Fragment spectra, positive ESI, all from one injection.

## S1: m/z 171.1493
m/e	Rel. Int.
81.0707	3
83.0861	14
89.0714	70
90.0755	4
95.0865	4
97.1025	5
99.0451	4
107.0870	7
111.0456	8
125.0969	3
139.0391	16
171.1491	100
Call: Likely formula C9H18N2O ([M+H]+, ion C9H19N2O+). RT = 3 s.
Peak formulas, by exact mass: 171.1491 C9H19N2O+ (precursor); 95.0865 C7H11+ (C2H8N2O lost); 89.0714 C3H9N2O+ (C6H10 lost); 83.0861 C6H11+ (C3H8N2O lost); 81.0707 C6H9+ (C3H10N2O lost)
Chance of each structure for C9H18N2O [M+H]+: 25% 3-Cyclohexyl-1,1-dimethylurea, CN(C)C(=O)NC1CCCCC1; 5% 1-Cyclohexyl-3-ethylurea, CCNC(=O)NC1CCCCC1; 70% something else

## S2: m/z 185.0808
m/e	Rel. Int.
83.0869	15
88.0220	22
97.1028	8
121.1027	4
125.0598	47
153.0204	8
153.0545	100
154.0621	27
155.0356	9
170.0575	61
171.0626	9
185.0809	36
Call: Likely formula C9H12O4 ([M+H]+, ion C9H13O4+). Likely class: Phenols. RT = 3 s.
Peak formulas, by exact mass: 185.0809 C9H13O4+ (precursor); 170.0575 C8H10O4+•; 154.0621 C8H10O3+•; 153.0545 C8H9O3+ (CH4O lost); 125.0598 C7H9O2+ (C2H4O2 lost)

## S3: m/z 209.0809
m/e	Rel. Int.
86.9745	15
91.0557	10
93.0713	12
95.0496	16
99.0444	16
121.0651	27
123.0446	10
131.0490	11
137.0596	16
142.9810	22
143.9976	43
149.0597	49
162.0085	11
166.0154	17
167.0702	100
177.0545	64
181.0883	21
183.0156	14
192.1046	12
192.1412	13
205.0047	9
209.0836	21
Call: The ion is C11H13O4+. RT = 31 s.
Peak formulas, by exact mass: 177.0545 C10H9O3+ (CH4O lost); 167.0702 C9H11O3+ (C2H2O lost); 149.0597 C9H9O2+ (C2H4O2 lost); 137.0596 C8H9O2+ (C3H4O2 lost); 131.0490 C9H7O+ (C2H6O3 lost); 123.0446 C7H7O2+ (C4H6O2 lost); 121.0651 C8H9O+ (C3H4O3 lost); 99.0444 C5H7O2+; 95.0496 C6H7O+

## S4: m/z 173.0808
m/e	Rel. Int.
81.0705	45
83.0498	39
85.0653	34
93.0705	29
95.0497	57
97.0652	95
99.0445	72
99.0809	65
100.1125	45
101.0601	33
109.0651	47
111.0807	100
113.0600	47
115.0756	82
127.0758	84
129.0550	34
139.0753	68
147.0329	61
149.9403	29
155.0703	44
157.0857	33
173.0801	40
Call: The ion is C8H13O4+. RT = 32 s.
Peak formulas, by exact mass: 173.0801 C8H13O4+ (precursor); 155.0703 C8H11O3+ (H2O lost); 129.0550 C6H9O3+ (C2H4O lost); 127.0758 C7H11O2+ (CH2O2 lost); 115.0756 C6H11O2+ (C2H2O2 lost); 113.0600 C6H9O2+ (C2H4O2 lost); 111.0807 C7H11O+ (CH2O3 lost); 109.0651 C7H9O+ (CH2O2 + H2O lost); 101.0601 C5H9O2+ (C3H4O2 lost); 99.0809 C6H11O+ (C2H2O3 lost); 99.0445 C5H7O2+ (C3H6O2 lost); 97.0652 C6H9O+ (C2H4O3 lost); 95.0497 C6H7O+ (C2H6O3 lost); 93.0705 C7H9+ (CH4O4 lost); 85.0653 C5H9O+ (C3H4O3 lost); 83.0498 C5H7O+ (C3H6O3 lost); 81.0705 C6H9+ (C2H4O4 lost)

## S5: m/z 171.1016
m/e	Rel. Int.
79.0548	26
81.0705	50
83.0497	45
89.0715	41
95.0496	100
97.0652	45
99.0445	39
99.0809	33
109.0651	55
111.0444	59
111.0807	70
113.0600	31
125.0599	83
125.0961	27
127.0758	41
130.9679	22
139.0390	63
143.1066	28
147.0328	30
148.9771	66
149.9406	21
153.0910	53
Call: The ion is C9H15O3+. RT = 32 s.
Peak formulas, by exact mass: 143.1066 C8H15O2+ (CO lost); 127.0758 C7H11O2+ (C2H4O lost); 125.0599 C7H9O2+ (C2H6O lost); 113.0600 C6H9O2+ (C3H6O lost); 111.0807 C7H11O+ (C2H4O2 lost); 111.0444 C6H7O2+ (C3H8O lost); 109.0651 C7H9O+ (C2H6O2 lost); 99.0809 C6H11O+ (C3H4O2 lost); 99.0445 C5H7O2+ (C4H8O lost); 97.0652 C6H9O+ (C3H6O2 lost); 95.0496 C6H7O+ (C3H8O2 lost); 83.0497 C5H7O+ (C4H8O2 lost); 81.0705 C6H9+ (C3H6O3 lost); 79.0548 C6H7+ (C3H8O3 lost)

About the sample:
Listed for the study as a whole: Homo sapiens, environmental samples
Mass spectrometer: Orbitrap (Q-Exactive)
Study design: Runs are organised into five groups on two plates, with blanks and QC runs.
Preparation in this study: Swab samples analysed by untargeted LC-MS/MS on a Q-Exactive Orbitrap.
Material: swab
Accession: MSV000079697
